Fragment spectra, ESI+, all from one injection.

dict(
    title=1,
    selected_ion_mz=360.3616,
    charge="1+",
    peaks={360.3617: (999, "C25H46N+ precursor"), 119.0857: (715, "C9H11+"), 91.0547: (559, "C7H7+"), 58.0660: (241, "C3H8N+"), 268.2994: (123, "C18H38N+"), 240.2682: (64, "C16H34N+"), 117.0701: (47, "C9H9+")}
)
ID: Composition C25H46N+; not identified further. Likely class: Benzene and substituted derivatives. Confidence 1.00. It comes off at 14.0 min. Energy setting: 40.

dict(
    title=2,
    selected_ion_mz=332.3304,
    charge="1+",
    peaks={332.3303: (999, "C23H42N+ precursor"), 119.0856: (804, "C9H11+"), 91.0547: (609, "C7H7+"), 58.0660: (238, "C3H8N+"), 240.2680: (119, "C16H34N+"), 212.2368: (75, "C14H30N+"), 117.0700: (44, "C9H9+")}
)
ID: Ion formula probably C23H42N+. Confidence 0.79. It comes off at 14.0 min. Energy setting: 40.
Ranked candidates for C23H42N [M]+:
- dodecyl-[(4-ethylphenyl)methyl]-dimethylazanium, CCCCCCCCCCCC[N+](C)(C)Cc1ccc(CC)cc1 27%
- Benzyl-dimethyl-tetradecylammonium, CCCCCCCCCCCCCC[N+](C)(C)Cc1ccccc1 8%
- dodecyl-dimethyl-(1-phenylpropan-2-yl)azanium, CCCCCCCCCCCC[N+](C)(C)C(C)Cc1ccccc1 6%
- none of these 59%

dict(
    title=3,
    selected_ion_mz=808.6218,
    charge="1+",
    peaks={361.2730: (999, "C23H37O3+"), 184.0732: (616, "C5H15NO4P+"), 81.0706: (423, "C6H9+"), 91.0547: (382, "C7H7+"), 448.3532: 382, 79.0549: (360, "C6H7+"), 67.0550: (315, "C5H7+"), 95.0863: (294, "C7H11+"), 86.0971: (237, "C5H12N+"), 93.0704: (189, "C7H9+"), 88.1125: (181, "C5H14N+"), 350.3788: (180, "C24H48N+"), 69.0705: (157, "C5H9+"), 107.0859: (156, "C8H11+")}
)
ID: Composition C47H87NO7P+; not identified further. Likely class: Glycerophospholipids. Confidence 0.93. It comes off at 14.0 min. Energy setting: 40.

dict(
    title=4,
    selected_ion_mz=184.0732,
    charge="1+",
    peaks={184.0731: (999, "C5H15NO4P+ precursor"), 86.0970: (684, "C5H12N+"), 124.9998: (553, "C2H6O4P+"), 60.0816: (130, "C3H10N+"), 98.9846: (95, "H4O4P+"), 71.0736: 62, 139.1225: 33, 98.0968: 24, 104.1072: 22, 96.0812: 18, 70.0657: 15}
)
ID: Composition C5H15NO4P+; not identified further. Possibly formed in the source. Confidence 1.00. It comes off at 14.0 min. Energy setting: 40.

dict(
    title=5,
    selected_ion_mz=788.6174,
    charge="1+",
    peaks={184.0730: (999, "C5H15NO4P+"), 86.0969: (283, "C5H12N+"), 124.9998: (212, "C2H6O4P+"), 60.0816: (154, "C3H10N+"), 185.0767: 56, 71.0737: 37, 98.9845: 36, 74.0971: 24, 104.1073: 22}
)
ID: Lipid PC 36:1 (C44H86NO8P, [M+H]+); chains and positions are not fixed. Confidence 0.97. It comes off at 14.1 min. Energy setting: 40.

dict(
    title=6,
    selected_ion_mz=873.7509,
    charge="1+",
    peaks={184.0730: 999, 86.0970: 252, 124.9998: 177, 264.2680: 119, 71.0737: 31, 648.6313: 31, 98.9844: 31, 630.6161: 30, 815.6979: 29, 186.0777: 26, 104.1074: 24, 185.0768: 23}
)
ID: No confident match or formula. It comes off at 14.1 min. Energy setting: 40.

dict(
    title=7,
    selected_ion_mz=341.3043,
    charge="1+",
    peaks={341.3036: (999, "C21H41O3+ precursor"), 57.0708: (382, "C4H9+"), 71.0862: (159, "C5H11+"), 81.0704: (135, "C6H9+"), 95.0860: (133, "C7H11+"), 68.9306: 113, 67.0551: (109, "C5H7+"), 83.0861: (78, "C6H11+"), 109.1011: (75, "C8H13+"), 57.0343: (75, "C3H5O+"), 69.0706: (72, "C5H9+"), 85.1020: (72, "C6H13+"), 68.9271: 72, 97.0650: (53, "C6H9O+")}
)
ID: Composition C21H41O3+; not identified further. Likely class: Glycerolipids. Possibly formed in the source. Confidence 1.00. It comes off at 14.1 min. Energy setting: 40.

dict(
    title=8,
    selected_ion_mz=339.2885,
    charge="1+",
    peaks={339.2888: (999, "C21H39O3+ precursor"), 69.0705: (332, "C5H9+"), 55.0551: (270, "C4H7+"), 95.0858: (240, "C7H11+"), 67.0550: (208, "C5H7+"), 81.0704: (187, "C6H9+"), 83.0859: (186, "C6H11+"), 121.1011: (122, "C9H13+"), 57.0706: (117, "C4H9+"), 57.0343: (109, "C3H5O+"), 109.1014: (85, "C8H13+"), 107.0854: (81, "C8H11+"), 79.0547: (81, "C6H7+"), 93.0704: (76, "C7H9+")}
)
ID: Composition C21H39O3+; not identified further. Likely class: Glycerolipids. Possibly formed in the source. Confidence 1.00. It comes off at 14.1 min. Energy setting: 40.

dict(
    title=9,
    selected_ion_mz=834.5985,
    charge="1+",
    peaks={184.0731: (999, "C5H15NO4P+"), 86.0970: (316, "C5H12N+"), 124.9999: (194, "C2H6O4P+"), 60.0817: (73, "C3H10N+"), 98.9846: 39, 88.1127: 38, 71.0737: 36, 104.1073: 24, 81.0706: 21, 109.1016: 21}
)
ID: Lipid: PC 40:6 (C48H84NO8P, [M+H]+). Only the total of carbons and double bonds is known. It comes off at 14.1 min. Energy setting: 40.

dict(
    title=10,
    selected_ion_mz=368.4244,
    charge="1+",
    peaks={368.4244: (999, "C25H54N+ precursor"), 57.0708: (71, "C4H9+"), 60.0816: (66, "C3H10N+"), 200.2372: (47, "C13H30N+"), 71.0861: (22, "C5H11+"), 88.1125: (17, "C5H14N+"), 85.1016: (15, "C6H13+"), 118.0835: 13, 101.0602: 12}
)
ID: Composition C25H54N+; not identified further. Likely class: Organonitrogen compounds. Confidence 0.96. It comes off at 14.1 min. Energy setting: 40.

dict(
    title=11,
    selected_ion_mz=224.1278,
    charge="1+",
    peaks={224.1279: (999, "C12H18NO3+ precursor"), 93.0704: (555, "C7H9+"), 165.0544: (246, "C9H9O3+"), 121.0649: (219, "C8H9O+"), 79.0549: (166, "C6H7+"), 91.0547: (136, "C7H7+"), 58.0660: (109, "C3H8N+"), 60.0816: (87, "C3H10N+"), 119.0496: (69, "C8H7O+"), 155.9747: 56, 206.1164: 55, 53.0394: (51, "C4H5+"), 160.1121: (47, "C11H14N+"), 188.1070: (39, "C12H14NO+")}
)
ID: Composition C12H18NO3+; not identified further. Confidence 1.00. It comes off at 14.1 min. Energy setting: 40.

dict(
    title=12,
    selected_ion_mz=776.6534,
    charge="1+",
    peaks={184.0731: (999, "C5H15NO4P+"), 86.0970: (303, "C5H12N+"), 124.9999: (191, "C2H6O4P+"), 74.0972: (96, "C4H12N+"), 60.0817: (78, "C3H10N+"), 98.9846: (46, "H4O4P+"), 88.1126: (43, "C5H14N+"), 635.5962: (41, "C41H79O4+"), 776.6443: 33, 102.1279: 30, 104.1071: 26, 57.0706: 25, 385.2733: 21, 71.0737: 20}
)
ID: [M+H]+ of PC O-36:0, C44H90NO7P (rule-based lipid annotation). Only the total of carbons and double bonds is known. It comes off at 14.2 min. Energy setting: 40.

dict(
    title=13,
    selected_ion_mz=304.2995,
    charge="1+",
    peaks={304.2991: (999, "C21H38N+ precursor"), 91.0547: (867, "C7H7+"), 58.0660: (311, "C3H8N+"), 212.2372: (190, "C14H30N+"), 119.0856: (45, "C9H11+")}
)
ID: [M]+ of C21H38N: Benzododecinium, CCCCCCCCCCCC[N+](C)(C)Cc1ccccc1, or an isomer much like it. Likely class: Benzene and substituted derivatives. Confidence 0.97. It comes off at 14.2 min. Energy setting: 40.
Ranked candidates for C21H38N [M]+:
- Benzododecinium, CCCCCCCCCCCC[N+](C)(C)Cc1ccccc1 97%
- none of these 3%

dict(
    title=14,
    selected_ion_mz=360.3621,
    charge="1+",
    peaks={360.3617: (999, "C25H46N+ precursor"), 119.0856: (737, "C9H11+"), 91.0547: (600, "C7H7+"), 58.0660: (241, "C3H8N+"), 268.2993: (130, "C18H38N+"), 240.2679: (69, "C16H34N+"), 117.0700: (46, "C9H9+")}
)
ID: Likely formula C25H46N ([M]+, ion C25H46N+). Likely class: Benzene and substituted derivatives. Confidence 0.97. It comes off at 14.2 min. Energy setting: 40.
Ranked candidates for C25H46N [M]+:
- (4-ethylphenyl)methyl-dimethyl-tetradecylazanium, CCCCCCCCCCCCCC[N+](C)(C)Cc1ccc(CC)cc1 49%
- Cetalkonium, CCCCCCCCCCCCCCCC[N+](C)(C)Cc1ccccc1 13%
- none of these 38%

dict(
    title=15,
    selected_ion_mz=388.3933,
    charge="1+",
    peaks={388.3929: (999, "C27H50N+ precursor"), 91.0547: (801, "C7H7+"), 58.0660: (342, "C3H8N+"), 119.0857: (309, "C9H11+"), 296.3307: (204, "C20H42N+"), 88.1126: (169, "C5H14N+"), 89.0601: 65, 371.2271: 45, 59.0612: 36, 60.0814: (36, "C3H10N+"), 102.1280: (34, "C6H16N+"), 268.2994: (33, "C18H38N+"), 65.0392: (33, "C5H5+"), 133.0858: 20}
)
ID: Composition C27H50N+; not identified further. Likely class: Benzene and substituted derivatives. Confidence 1.00. It comes off at 14.2 min. Energy setting: 40.

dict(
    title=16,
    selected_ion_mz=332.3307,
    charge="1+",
    peaks={332.3304: (999, "C23H42N+ precursor"), 119.0857: (789, "C9H11+"), 91.0547: (554, "C7H7+"), 58.0660: (215, "C3H8N+"), 240.2682: (117, "C16H34N+"), 212.2371: (69, "C14H30N+"), 117.0700: (46, "C9H9+")}
)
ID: Ion formula probably C23H42N+. Confidence 0.79. It comes off at 14.3 min. Energy setting: 40.
Ranked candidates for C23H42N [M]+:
- dodecyl-[(4-ethylphenyl)methyl]-dimethylazanium, CCCCCCCCCCCC[N+](C)(C)Cc1ccc(CC)cc1 27%
- Benzyl-dimethyl-tetradecylammonium, CCCCCCCCCCCCCC[N+](C)(C)Cc1ccccc1 8%
- dodecyl-dimethyl-(1-phenylpropan-2-yl)azanium, CCCCCCCCCCCC[N+](C)(C)C(C)Cc1ccccc1 6%
- none of these 59%

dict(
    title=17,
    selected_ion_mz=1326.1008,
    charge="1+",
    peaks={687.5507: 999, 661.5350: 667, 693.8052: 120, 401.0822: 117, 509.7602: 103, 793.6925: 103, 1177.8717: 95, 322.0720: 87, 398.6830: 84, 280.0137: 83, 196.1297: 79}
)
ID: Unassigned. It comes off at 14.3 min. Energy setting: 40.

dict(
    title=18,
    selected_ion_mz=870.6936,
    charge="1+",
    peaks={184.0730: (999, "C5H15NO4P+"), 86.0969: (262, "C5H12N+"), 124.9998: (198, "C2H6O4P+"), 870.6898: (46, "C50H97NO8P+ precursor"), 71.0736: 35, 98.9847: 32}
)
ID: phosphatidylcholine; PC 42:2; C50H96NO8P; [M+H]+. Sum composition; the individual chains are not resolved. It comes off at 14.3 min. Energy setting: 40.

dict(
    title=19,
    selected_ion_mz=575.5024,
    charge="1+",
    peaks={575.5024: (999, "C37H67O4+ precursor"), 67.0550: (527, "C5H7+"), 81.0705: (521, "C6H9+"), 95.0859: (475, "C7H11+"), 57.0708: (287, "C4H9+"), 109.1014: (186, "C8H13+"), 71.0862: (162, "C5H11+"), 69.0706: (140, "C5H9+"), 83.0861: (133, "C6H11+"), 55.0551: (128, "C4H7+"), 79.0548: (125, "C6H7+"), 93.0703: (111, "C7H9+"), 123.1168: (92, "C9H15+"), 85.1017: (84, "C6H13+")}
)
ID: Composition C37H67O4+; not identified further. Likely class: Glycerolipids. Confidence 1.00. It comes off at 14.4 min. Energy setting: 40.

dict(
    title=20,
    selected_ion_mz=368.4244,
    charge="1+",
    peaks={368.4244: (999, "C25H54N+ precursor"), 60.0817: (62, "C3H10N+"), 57.0707: (56, "C4H9+"), 200.2369: (37, "C13H30N+"), 71.0863: (23, "C5H11+"), 88.1125: (18, "C5H14N+"), 331.9924: 16, 163.8377: 12}
)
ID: Composition C25H54N+; not identified further. Likely class: Organonitrogen compounds. Confidence 0.96. It comes off at 14.4 min. Energy setting: 40.

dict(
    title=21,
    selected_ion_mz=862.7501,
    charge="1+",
    peaks={67.0550: (999, "C5H7+"), 81.0705: (973, "C6H9+"), 95.0860: (901, "C7H11+"), 575.5017: (806, "C37H67O4+"), 573.4871: (804, "C37H65O4+"), 69.0707: (472, "C5H9+"), 79.0548: (402, "C6H7+"), 93.0703: (401, "C7H9+"), 109.1015: (370, "C8H13+"), 91.0546: (345, "C7H7+"), 547.4724: (332, "C35H63O4+"), 83.0862: (314, "C6H11+"), 571.4736: 256, 589.4821: (236, "C37H65O5+")}
)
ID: Composition C53H100NO7+; not identified further. Likely class: Glycerolipids. Confidence 0.95. It comes off at 14.5 min. Energy setting: 40.

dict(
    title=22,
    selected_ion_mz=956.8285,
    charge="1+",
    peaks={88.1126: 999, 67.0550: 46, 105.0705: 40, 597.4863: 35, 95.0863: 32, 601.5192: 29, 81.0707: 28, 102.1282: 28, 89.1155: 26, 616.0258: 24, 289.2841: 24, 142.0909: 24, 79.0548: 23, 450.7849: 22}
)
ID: Unassigned. It comes off at 14.5 min. Energy setting: 40.

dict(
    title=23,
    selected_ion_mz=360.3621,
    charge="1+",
    peaks={360.3616: (999, "C25H46N+ precursor"), 119.0856: (699, "C9H11+"), 91.0547: (548, "C7H7+"), 58.0660: (230, "C3H8N+"), 268.2992: (131, "C18H38N+"), 240.2681: (58, "C16H34N+"), 117.0701: (45, "C9H9+")}
)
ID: Composition C25H46N+; not identified further. Likely class: Benzene and substituted derivatives. Confidence 1.00. It comes off at 14.5 min. Energy setting: 40.

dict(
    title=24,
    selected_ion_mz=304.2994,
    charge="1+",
    peaks={304.2991: (999, "C21H38N+ precursor"), 91.0547: (895, "C7H7+"), 58.0660: (307, "C3H8N+"), 212.2367: (241, "C14H30N+"), 119.0853: (40, "C9H11+")}
)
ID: [M]+ of C21H38N: Benzododecinium, CCCCCCCCCCCC[N+](C)(C)Cc1ccccc1, or an isomer much like it. Likely class: Benzene and substituted derivatives. Confidence 0.97. It comes off at 14.5 min. Energy setting: 40.
Ranked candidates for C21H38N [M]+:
- Benzododecinium, CCCCCCCCCCCC[N+](C)(C)Cc1ccccc1 97%
- none of these 3%

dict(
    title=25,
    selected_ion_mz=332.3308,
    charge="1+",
    peaks={332.3303: (999, "C23H42N+ precursor"), 119.0856: (851, "C9H11+"), 91.0547: (602, "C7H7+"), 58.0660: (230, "C3H8N+"), 240.2682: (130, "C16H34N+"), 212.2369: (76, "C14H30N+"), 117.0699: (51, "C9H9+")}
)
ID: Ion formula probably C23H42N+. Confidence 0.79. It comes off at 14.5 min. Energy setting: 40.
Ranked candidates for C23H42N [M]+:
- dodecyl-[(4-ethylphenyl)methyl]-dimethylazanium, CCCCCCCCCCCC[N+](C)(C)Cc1ccc(CC)cc1 27%
- Benzyl-dimethyl-tetradecylammonium, CCCCCCCCCCCCCC[N+](C)(C)Cc1ccccc1 8%
- dodecyl-dimethyl-(1-phenylpropan-2-yl)azanium, CCCCCCCCCCCC[N+](C)(C)C(C)Cc1ccccc1 6%
- none of these 59%

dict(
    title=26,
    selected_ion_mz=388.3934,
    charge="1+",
    peaks={388.3927: (999, "C27H50N+ precursor"), 91.0547: (717, "C7H7+"), 58.0660: (275, "C3H8N+"), 119.0857: (267, "C9H11+"), 88.1126: (165, "C5H14N+"), 296.3304: (164, "C20H42N+"), 60.0817: (70, "C3H10N+"), 89.0601: 55, 102.1279: (42, "C6H16N+"), 268.2995: (36, "C18H38N+"), 371.2256: 28, 133.0857: 26, 59.0610: 17, 349.2952: 15}
)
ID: Composition C27H50N+; not identified further. Likely class: Benzene and substituted derivatives. Confidence 1.00. It comes off at 14.5 min. Energy setting: 40.

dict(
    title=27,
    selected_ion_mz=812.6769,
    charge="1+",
    peaks={81.0705: (999, "C6H9+"), 95.0859: (913, "C7H11+"), 67.0550: (858, "C5H7+"), 517.4239: (849, "C33H57O4+"), 79.0548: (503, "C6H7+"), 93.0703: (474, "C7H9+"), 515.4059: 474, 184.0731: (469, "C9H12O4+•"), 107.0859: (328, "C8H11+"), 121.1011: (292, "C9H13+"), 91.0547: (290, "C7H7+"), 57.0707: (283, "C4H9+"), 109.1015: (274, "C8H13+"), 69.0707: (271, "C5H9+")}
)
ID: Precursor ion composition C51H90NO6+; no structure assigned. It comes off at 14.6 min. Energy setting: 40.

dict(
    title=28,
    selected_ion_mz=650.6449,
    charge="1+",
    peaks={264.2679: (999, "C18H34N+"), 82.0657: (155, "C5H8N+"), 282.2784: (100, "C18H36NO+"), 632.6333: (78, "C42H82NO2+"), 252.2680: (64, "C17H34N+"), 79.0548: (45, "C6H7+"), 88.1125: (41, "C5H14N+"), 81.0705: (41, "C6H9+"), 67.0550: (41, "C5H7+"), 96.0811: 36, 56.0503: 35, 95.0860: 32, 614.6235: 29, 93.0704: 26}
)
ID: Level 3: Cer 18:1;O2/24:0 | C42H83NO3 | [M+H]+. It comes off at 14.6 min. Energy setting: 40.

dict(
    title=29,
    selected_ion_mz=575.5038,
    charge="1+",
    peaks={575.5018: (999, "C37H67O4+ precursor"), 81.0705: (580, "C6H9+"), 67.0550: (475, "C5H7+"), 95.0859: (472, "C7H11+"), 69.0706: (311, "C5H9+"), 83.0862: (237, "C6H11+"), 57.0707: (221, "C4H9+"), 55.0551: (213, "C4H7+"), 109.1013: (180, "C8H13+"), 93.0705: (167, "C7H9+"), 79.0548: (165, "C6H7+"), 97.1018: (129, "C7H13+"), 121.1012: (127, "C9H13+"), 123.1169: (109, "C9H15+")}
)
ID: Likely formula C37H68O5 ([M+H-H2O]+, ion C37H67O4+). Likely class: Glycerolipids. Confidence 0.93. It comes off at 14.7 min. Energy setting: 40.

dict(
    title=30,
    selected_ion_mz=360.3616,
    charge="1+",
    peaks={360.3616: (999, "C25H46N+ precursor"), 119.0856: (787, "C9H11+"), 91.0547: (598, "C7H7+"), 58.0660: (252, "C3H8N+"), 268.2990: 128, 240.2680: (69, "C16H34N+"), 117.0701: (50, "C9H9+")}
)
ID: Composition C25H46N+; not identified further. Likely class: Benzene and substituted derivatives. Confidence 1.00. It comes off at 14.8 min. Energy setting: 40.

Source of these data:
Organism or sample type: Mus musculus
Acquired on: Thermo Q Exactive Plus Orbitrap
Sample metadata: genotype: Fgf21 floxed control (wild type); treatment: sham surgery (control); time: 2 weeks post-surgery; method: positive ion mode, reversed phase C18; material: heart; surgery: Sham
Study: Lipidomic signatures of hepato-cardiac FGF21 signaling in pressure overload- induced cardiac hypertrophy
